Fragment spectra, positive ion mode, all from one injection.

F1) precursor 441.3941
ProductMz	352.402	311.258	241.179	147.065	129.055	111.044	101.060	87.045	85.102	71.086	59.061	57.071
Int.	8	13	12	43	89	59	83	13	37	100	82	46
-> C27H53O4+; most likely C27H52O4 as [M+H]+. No structure assigned. Likely class: Fatty Acyls. Confidence 0.90. RT = 0.3 min.
Structure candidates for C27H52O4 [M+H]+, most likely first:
- CCCCCCCCCCCCCOC(=O)CCCCC(=O)OCCCCCCCC (in silico) (0.14)
- other (0.86)

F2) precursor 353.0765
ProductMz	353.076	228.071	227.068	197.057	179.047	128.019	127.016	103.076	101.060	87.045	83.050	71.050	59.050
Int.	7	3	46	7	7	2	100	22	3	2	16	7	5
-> C9H23O10P2+; most likely C9H22O10P2 as [M+H]+. No structure assigned. Confidence 0.92. RT = 0.6 min.
Structure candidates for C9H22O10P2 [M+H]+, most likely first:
- COP(=O)(OC)OCC(CO)(CO)COP(=O)(OC)OC (in silico) (0.21)
- other (0.79)

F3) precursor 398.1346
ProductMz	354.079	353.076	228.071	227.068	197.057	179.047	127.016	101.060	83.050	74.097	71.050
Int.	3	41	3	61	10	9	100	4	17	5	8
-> C11H30NO10P2+; most likely C11H26O10P2 as [M+NH4]+. No structure assigned. Confidence 0.92. RT = 0.6 min.
Structure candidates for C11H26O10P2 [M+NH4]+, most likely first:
- CCOP(=O)(OCC)OCC(CO)(CO)COP(=O)(OC)OC (in silico) (0.22)
- other (0.78)

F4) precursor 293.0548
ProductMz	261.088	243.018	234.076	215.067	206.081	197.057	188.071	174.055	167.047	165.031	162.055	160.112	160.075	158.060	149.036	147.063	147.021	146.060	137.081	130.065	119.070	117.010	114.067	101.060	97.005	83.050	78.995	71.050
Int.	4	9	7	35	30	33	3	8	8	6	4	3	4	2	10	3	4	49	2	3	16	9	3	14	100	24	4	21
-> C7H19O8P2+; most likely C7H18O8P2 as [M+H]+. No structure assigned. Likely class: Organic phosphonic acids and derivatives. Confidence 0.93. RT = 0.7 min.
Structure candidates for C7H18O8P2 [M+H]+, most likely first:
- CP(=O)(O)OCC(CO)(CO)COP(C)(=O)O (0.46)
- other (0.54)

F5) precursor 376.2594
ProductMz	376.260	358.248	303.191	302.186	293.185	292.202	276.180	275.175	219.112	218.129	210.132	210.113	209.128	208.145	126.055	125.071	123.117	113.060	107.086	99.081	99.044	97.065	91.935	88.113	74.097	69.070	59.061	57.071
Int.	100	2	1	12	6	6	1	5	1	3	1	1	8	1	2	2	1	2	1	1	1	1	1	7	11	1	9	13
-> Ion formula C21H34N3O3+; adduct and structure open. Likely class: Benzene and substituted derivatives. Confidence 0.99. RT = 0.9 min

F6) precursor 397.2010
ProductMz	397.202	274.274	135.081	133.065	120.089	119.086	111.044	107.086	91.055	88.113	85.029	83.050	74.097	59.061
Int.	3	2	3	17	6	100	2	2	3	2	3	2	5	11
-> Ion formula C24H29O5+; adduct and structure open. Confidence 0.96. RT = 0.9 min.
Structure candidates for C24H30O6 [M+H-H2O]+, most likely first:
- Dimethyldibenzylidene sorbitol, Cc1ccc(C2OC3COC(c4ccc(C)c(C)c4)OC3C(C(O)CO)O2)cc1C (0.21)
- Cc1ccc(C)c(C2OC3COC(c4cc(C)ccc4C)OC3C(C(O)CO)O2)c1 (0.07)
- other (0.72)

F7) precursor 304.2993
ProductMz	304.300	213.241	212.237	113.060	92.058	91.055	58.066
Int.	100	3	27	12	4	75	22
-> [M]+ of C21H38N: Benzododecinium, CCCCCCCCCCCC[N+](C)(C)Cc1ccccc1, or an isomer much like it. Confidence 0.97. RT = 1.0 min.
Structure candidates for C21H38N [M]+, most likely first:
- Benzododecinium, CCCCCCCCCCCC[N+](C)(C)Cc1ccccc1 (0.97)
- other (0.03)

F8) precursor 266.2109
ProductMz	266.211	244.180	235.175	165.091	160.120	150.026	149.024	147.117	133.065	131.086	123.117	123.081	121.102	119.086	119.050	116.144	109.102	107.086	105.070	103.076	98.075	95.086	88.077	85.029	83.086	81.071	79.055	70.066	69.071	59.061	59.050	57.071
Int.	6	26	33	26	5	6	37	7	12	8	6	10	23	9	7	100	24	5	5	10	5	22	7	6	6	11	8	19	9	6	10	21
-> Ion formula C16H28NO2+; adduct and structure open. Confidence 0.98. RT = 1.1 min

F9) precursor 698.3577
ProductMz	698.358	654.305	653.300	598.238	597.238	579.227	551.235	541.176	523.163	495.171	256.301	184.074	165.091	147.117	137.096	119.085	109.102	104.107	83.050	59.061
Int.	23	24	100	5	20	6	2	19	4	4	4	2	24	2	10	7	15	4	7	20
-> Ion C37H45FN9O4+; neutral C37H44FN9O4, RDBE 20; structure open. RT = 1.1 min

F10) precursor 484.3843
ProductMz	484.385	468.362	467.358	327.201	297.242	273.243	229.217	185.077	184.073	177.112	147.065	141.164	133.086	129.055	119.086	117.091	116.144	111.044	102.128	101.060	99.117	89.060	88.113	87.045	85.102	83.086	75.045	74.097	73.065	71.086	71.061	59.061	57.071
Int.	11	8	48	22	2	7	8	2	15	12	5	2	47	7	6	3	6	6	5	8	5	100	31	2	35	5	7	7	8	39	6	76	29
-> Ion formula C24H54NO8+; adduct and structure open. Likely class: Organooxygen compounds. Confidence 1.00. RT = 1.2 min

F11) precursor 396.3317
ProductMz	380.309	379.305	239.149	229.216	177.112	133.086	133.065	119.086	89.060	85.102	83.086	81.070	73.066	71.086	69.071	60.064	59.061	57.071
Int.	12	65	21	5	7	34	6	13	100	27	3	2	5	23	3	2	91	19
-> C20H46NO6+; most likely C20H42O6 as [M+NH4]+. No structure assigned. Confidence 0.94. RT = 1.2 min.
Structure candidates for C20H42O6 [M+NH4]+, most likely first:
- 2-[2-[2-[2-(2-decoxyethoxy)ethoxy]ethoxy]ethoxy]ethanol, CCCCCCCCCCOCCOCCOCCOCCOCCO (0.52)
- CCCCC(C)CCCCOCCOCCOCCOCCOCCO (0.06)
- CCCCCCC(C)CCOCCOCCOCCOCCOCCO (0.05)
- CC(C)CCCCCCCOCCOCCOCCOCCOCCO (0.04)
- CCCCCC(C)CCCOCCOCCOCCOCCOCCO (0.04)
- other (0.29)

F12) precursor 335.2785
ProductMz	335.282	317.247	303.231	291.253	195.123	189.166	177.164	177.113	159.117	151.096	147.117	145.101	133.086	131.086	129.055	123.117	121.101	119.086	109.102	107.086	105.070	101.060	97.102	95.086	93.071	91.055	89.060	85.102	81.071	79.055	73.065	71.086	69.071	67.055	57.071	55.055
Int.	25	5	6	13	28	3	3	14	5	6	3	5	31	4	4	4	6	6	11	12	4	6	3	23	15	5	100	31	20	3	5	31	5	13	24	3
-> C18H39O5+; most likely C18H38O5 as [M+H]+. No structure assigned. Likely class: Organooxygen compounds. Confidence 0.96. RT = 1.3 min.
Structure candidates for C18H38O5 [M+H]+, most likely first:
- 2-[2-[2-(2-decoxyethoxy)ethoxy]ethoxy]ethanol, CCCCCCCCCCOCCOCCOCCOCCO (0.49)
- other (0.51)

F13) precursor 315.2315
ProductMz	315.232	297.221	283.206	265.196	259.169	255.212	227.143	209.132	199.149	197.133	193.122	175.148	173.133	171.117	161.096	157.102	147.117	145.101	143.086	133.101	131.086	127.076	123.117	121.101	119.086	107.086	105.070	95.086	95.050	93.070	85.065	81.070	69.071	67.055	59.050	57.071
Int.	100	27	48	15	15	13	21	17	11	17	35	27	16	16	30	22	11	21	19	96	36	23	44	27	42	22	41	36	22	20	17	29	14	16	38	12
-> Ion formula C21H31O2+; adduct and structure open. Confidence 0.99. RT = 1.5 min

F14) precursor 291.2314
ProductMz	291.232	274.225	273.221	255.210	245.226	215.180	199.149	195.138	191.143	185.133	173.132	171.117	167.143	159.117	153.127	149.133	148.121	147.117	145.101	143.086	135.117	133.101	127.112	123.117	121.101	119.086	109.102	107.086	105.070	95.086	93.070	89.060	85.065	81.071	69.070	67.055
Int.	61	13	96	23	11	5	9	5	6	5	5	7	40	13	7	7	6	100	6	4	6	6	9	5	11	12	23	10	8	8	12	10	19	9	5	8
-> Ion formula C19H31O2+; adduct and structure open. Confidence 1.00. RT = 1.5 min

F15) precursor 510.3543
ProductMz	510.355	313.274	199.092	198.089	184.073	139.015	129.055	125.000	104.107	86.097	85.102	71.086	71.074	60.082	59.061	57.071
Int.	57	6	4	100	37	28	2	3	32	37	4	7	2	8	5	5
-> Level 3: LPC 17:0 | C25H52NO7P | [M+H]+. RT = 1.6 min

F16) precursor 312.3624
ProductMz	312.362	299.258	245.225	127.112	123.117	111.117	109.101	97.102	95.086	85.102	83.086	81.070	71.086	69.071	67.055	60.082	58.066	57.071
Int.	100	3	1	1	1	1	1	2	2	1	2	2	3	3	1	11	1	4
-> Ion formula C21H46N+; adduct and structure open. Confidence 0.99. RT = 2.1 min.
Structure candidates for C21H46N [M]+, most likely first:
- trimethyl(octadecyl)azanium, CCCCCCCCCCCCCCCCCC[N+](C)(C)C (0.33)
- other (0.67)

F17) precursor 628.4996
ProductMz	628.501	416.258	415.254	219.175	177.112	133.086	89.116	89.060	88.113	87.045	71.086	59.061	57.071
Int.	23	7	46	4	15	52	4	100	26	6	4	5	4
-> Ion formula probably C32H70NO10+. Confidence 0.64. RT = 2.1 min

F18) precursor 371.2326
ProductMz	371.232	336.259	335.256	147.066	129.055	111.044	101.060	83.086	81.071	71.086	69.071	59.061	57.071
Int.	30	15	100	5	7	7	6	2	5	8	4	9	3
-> C19H37ClNaO3+; most likely C19H37ClO3 as [M+Na]+. No structure assigned. Confidence 0.91. RT = 2.4 min.
Structure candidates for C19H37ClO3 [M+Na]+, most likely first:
- methyl 9-chloro-10-hydroxyoctadecanoate, CCCCCCCCC(O)C(Cl)CCCCCCCC(=O)OC (0.11)
- methyl 10-chloro-9-hydroxyoctadecanoate, CCCCCCCCC(Cl)C(O)CCCCCCCC(=O)OC (0.09)
- (3-chloro-2-hydroxypropyl) hexadecanoate, CCCCCCCCCCCCCCCC(=O)OCC(O)CCl (0.08)
- methyl 11-chloro-12-hydroxyoctadecanoate, CCCCCCC(O)C(Cl)CCCCCCCCCC(=O)OC (0.06)
- methyl 12-chloro-11-hydroxyoctadecanoate, CCCCCCC(Cl)C(O)CCCCCCCCCC(=O)OC (0.05)
- other (0.61)

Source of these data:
Organism: Homo sapiens
Study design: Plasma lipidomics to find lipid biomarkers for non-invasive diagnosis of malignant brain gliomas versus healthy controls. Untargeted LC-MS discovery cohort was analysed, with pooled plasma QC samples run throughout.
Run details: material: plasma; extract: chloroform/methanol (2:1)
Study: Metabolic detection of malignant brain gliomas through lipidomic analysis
